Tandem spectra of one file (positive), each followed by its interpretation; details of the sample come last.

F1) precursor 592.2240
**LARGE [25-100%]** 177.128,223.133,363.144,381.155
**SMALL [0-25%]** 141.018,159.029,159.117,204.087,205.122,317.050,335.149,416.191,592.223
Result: Main product ions: 381.155 C19H25O8+, 223.133 C13H19O3+, 177.128 C12H17O+. C25H38NO15+; most likely C25H34O15 as [M+NH4]+. No structure assigned. (p = 0.99). CE 15.

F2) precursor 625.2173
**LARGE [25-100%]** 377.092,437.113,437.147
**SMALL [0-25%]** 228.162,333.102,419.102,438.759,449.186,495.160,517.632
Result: Fragment formulas: 437.113 C24H19F2N2O2S+, 377.092 C22H15F2N2S+. Level 4: C33H34F2N2O6S | [M+H]+. CE 20.

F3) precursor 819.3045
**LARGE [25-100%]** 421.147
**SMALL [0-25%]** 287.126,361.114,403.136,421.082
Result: C38H52NaO18+; most likely C19H26O9 as [2M+Na]+. No structure assigned. Another ion of the same compound would help confirm this. (p = 0.90). CE 20.

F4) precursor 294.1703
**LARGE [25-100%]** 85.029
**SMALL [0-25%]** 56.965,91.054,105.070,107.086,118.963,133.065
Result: The ion is C16H24NO4+. (p = 1.00). CE 50.

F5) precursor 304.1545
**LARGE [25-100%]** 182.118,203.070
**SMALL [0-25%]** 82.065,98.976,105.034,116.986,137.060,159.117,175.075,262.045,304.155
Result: C17H22NO4+; most likely C17H21NO4 as [M+H]+. No structure assigned. (p = 0.98). CE 30.
Chance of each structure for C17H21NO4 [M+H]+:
- 0.20 Cocaine, COC(=O)C1C(OC(=O)c2ccccc2)CC2CCC1N2C
- 0.12 COc1cc(C=CC=CC(=O)N2CCC(O)CC2)ccc1O (in silico)
- 0.68 not listed

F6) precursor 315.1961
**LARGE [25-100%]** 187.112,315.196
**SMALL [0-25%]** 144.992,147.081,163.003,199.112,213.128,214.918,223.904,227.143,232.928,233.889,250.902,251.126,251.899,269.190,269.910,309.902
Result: Fragments: 269.190 C19H25O+, 227.143 C16H19O+, 213.128 C15H17O+, 199.112 C14H15O+, 187.112 C13H15O+, 147.081 C10H11O+. C20H27O3+; most likely C20H26O3 as [M+H]+. No structure assigned. (p = 0.95). CE 25.
Chance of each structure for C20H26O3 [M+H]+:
- 0.35 CC(C)c1ccc2c(c1)C(=O)CC1C(C)(C(=O)O)CCCC21C
- 0.04 CC(C)c1ccc2c(c1)C(=O)CC1C(C)(OC=O)CCCC21C
- 0.61 not listed

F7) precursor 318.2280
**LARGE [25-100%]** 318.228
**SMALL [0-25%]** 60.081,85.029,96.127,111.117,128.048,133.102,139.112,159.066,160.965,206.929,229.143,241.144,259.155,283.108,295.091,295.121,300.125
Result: [M+H]+ of CAR 9:0;O, C16H31NO5 (rule-based lipid annotation). The places of the oxygens and of any double bond are not determined. CE 20.

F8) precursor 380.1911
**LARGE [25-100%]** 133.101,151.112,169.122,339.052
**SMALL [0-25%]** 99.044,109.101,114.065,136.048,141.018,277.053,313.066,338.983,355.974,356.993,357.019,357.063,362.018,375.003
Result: Peaks explained: 169.122 C10H17O2+, 151.112 C10H15O+. C16H30NO9+; most likely C16H26O9 as [M+NH4]+. No structure assigned. (p = 0.98). CE 20.

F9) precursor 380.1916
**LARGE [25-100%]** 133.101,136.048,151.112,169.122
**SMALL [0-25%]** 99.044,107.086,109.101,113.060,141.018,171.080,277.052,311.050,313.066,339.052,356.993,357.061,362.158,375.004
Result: C16H30NO9+; most likely C16H26O9 as [M+NH4]+. No structure assigned. (p = 0.96). CE 25.

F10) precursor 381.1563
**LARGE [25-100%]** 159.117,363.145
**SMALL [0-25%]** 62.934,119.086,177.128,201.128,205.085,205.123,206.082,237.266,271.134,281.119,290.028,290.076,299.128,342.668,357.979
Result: The ion is C19H25O8+. (p = 0.99). CE 20.

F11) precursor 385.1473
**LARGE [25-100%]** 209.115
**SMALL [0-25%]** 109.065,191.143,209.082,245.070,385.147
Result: C16H26NaO9+; most likely C16H26O9 as [M+Na]+. No structure assigned. (p = 0.97). CE 25.

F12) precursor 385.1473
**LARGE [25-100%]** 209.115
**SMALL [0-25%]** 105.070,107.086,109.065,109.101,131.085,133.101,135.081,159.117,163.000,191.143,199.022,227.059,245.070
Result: C16H26NaO9+; most likely C16H26O9 as [M+Na]+. No structure assigned. (p = 0.94). CE 40.

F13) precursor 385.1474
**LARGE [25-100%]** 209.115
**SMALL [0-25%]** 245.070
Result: C16H26NaO9+; most likely C16H26O9 as [M+Na]+. No structure assigned. (p = 0.98). CE 30.

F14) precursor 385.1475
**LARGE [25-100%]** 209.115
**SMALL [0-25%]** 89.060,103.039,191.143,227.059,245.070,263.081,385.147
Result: C16H26NaO9+; most likely C16H26O9 as [M+Na]+. No structure assigned. (p = 0.98). CE 25.

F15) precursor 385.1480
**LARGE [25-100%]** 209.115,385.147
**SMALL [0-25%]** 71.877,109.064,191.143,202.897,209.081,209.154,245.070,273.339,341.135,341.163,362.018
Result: Peaks explained: 209.154 C13H21O2+, 209.115 C10H18NaO3+, 209.081 C11H13O4+, 191.143 C13H19O+, 109.064 C7H9O+. C16H26NaO9+; most likely C16H26O9 as [M+Na]+. No structure assigned. (p = 0.91). CE 10.

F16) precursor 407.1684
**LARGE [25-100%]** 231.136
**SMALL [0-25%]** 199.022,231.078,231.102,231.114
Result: Fragments: 231.136 C13H20NaO2+, 231.102 C14H15O3+, 199.022 C6H8NaO6+. C19H28NaO8+; most likely C19H28O8 as [M+Na]+. No structure assigned. (p = 0.94). CE 30.

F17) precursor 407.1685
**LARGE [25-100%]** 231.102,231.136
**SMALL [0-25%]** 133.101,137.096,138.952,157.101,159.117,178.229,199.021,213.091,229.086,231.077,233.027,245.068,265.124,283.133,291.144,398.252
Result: C19H28NaO8+; most likely C19H28O8 as [M+Na]+. No structure assigned. (p = 0.94). CE 40.
Chance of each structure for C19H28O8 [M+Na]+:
- 0.11 CC1=CC(=O)CC(C)(C)C1C=CC(C)OC1OC(C(=O)O)C(O)C(O)C1O (in silico)
- 0.89 not listed

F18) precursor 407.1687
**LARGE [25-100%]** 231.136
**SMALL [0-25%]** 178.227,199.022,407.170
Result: C19H28NaO8+; most likely C19H28O8 as [M+Na]+. No structure assigned. (p = 0.93). CE 25.

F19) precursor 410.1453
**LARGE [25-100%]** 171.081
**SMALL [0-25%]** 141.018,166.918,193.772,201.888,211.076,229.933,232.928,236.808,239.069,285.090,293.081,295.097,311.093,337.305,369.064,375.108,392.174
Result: C19H24NO9+; most likely C19H20O9 as [M+NH4]+. No structure assigned. (p = 0.95). CE 25.

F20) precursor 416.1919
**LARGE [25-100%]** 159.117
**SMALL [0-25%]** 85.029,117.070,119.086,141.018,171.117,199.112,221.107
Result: Main product ions: 171.117 C13H15+, 159.117 C12H15+, 141.018 C6H5O4+, 119.086 C9H11+, 117.070 C9H9+. C19H30NO9+; most likely C19H26O9 as [M+NH4]+. No structure assigned. (p = 0.97). CE 50.

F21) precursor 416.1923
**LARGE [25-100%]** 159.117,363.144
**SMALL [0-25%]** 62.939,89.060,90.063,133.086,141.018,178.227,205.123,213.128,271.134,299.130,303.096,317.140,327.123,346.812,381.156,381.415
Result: Peaks explained: 381.156 C19H25O8+, 363.144 C19H23O7+, 205.123 C13H17O2+, 159.117 C12H15+, 133.086 C6H13O3+, 89.060 C4H9O2+. C19H30NO9+; most likely C19H26O9 as [M+NH4]+. No structure assigned. (p = 0.94). CE 25.

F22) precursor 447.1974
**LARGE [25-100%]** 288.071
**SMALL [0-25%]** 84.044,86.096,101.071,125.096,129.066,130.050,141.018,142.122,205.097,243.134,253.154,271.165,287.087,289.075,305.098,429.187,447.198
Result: The ion is C19H31N2O10+. (p = 0.99). CE 25.

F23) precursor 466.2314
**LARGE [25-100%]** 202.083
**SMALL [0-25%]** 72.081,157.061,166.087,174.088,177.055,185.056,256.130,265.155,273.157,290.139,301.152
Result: C21H32N5O7+; most likely C21H31N5O7 as [M+H]+. No structure assigned. (p = 0.94). CE 25.
Chance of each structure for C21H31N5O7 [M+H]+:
- 0.22 CC(C)C(NC(=O)C(CC(N)=O)NC(=O)C(N)CO)C(=O)NC(Cc1ccccc1)C(=O)O (in silico)
- 0.78 not listed

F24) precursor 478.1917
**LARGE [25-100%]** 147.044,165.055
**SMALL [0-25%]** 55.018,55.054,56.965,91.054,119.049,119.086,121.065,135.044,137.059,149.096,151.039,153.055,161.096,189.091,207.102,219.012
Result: C20H32NO12+; most likely C20H28O12 as [M+NH4]+. No structure assigned. (p = 0.95). CE 80.

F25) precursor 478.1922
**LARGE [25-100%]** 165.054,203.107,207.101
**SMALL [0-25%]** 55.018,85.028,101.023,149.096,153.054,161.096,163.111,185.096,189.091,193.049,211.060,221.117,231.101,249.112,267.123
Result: Peaks explained: 207.101 C12H15O3+, 165.054 C9H9O3+. C20H32NO12+; most likely C20H28O12 as [M+NH4]+. No structure assigned. (p = 0.99). CE 50.

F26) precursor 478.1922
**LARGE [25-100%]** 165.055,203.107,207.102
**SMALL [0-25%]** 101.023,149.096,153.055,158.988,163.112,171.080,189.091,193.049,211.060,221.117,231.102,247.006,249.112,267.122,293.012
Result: C20H32NO12+; most likely C20H28O12 as [M+NH4]+. No structure assigned. (p = 0.96). CE 50.

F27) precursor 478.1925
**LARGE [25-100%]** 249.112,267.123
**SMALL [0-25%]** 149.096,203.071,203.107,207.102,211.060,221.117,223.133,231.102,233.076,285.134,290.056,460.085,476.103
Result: C20H32NO12+; most likely C20H28O12 as [M+NH4]+. No structure assigned. (p = 0.94). CE 30.

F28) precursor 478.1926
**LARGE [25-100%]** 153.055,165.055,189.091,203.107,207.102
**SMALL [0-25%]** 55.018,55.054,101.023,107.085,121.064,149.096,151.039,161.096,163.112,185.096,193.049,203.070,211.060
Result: C20H32NO12+; most likely C20H28O12 as [M+NH4]+. No structure assigned. (p = 0.95). CE 60.

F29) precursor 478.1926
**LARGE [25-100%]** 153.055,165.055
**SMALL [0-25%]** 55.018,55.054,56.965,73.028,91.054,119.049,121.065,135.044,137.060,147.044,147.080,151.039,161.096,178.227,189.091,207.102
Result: C20H32NO12+; most likely C20H28O12 as [M+NH4]+. No structure assigned. (p = 0.95). CE 80.

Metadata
Organism listed for the study: Homo sapiens
Data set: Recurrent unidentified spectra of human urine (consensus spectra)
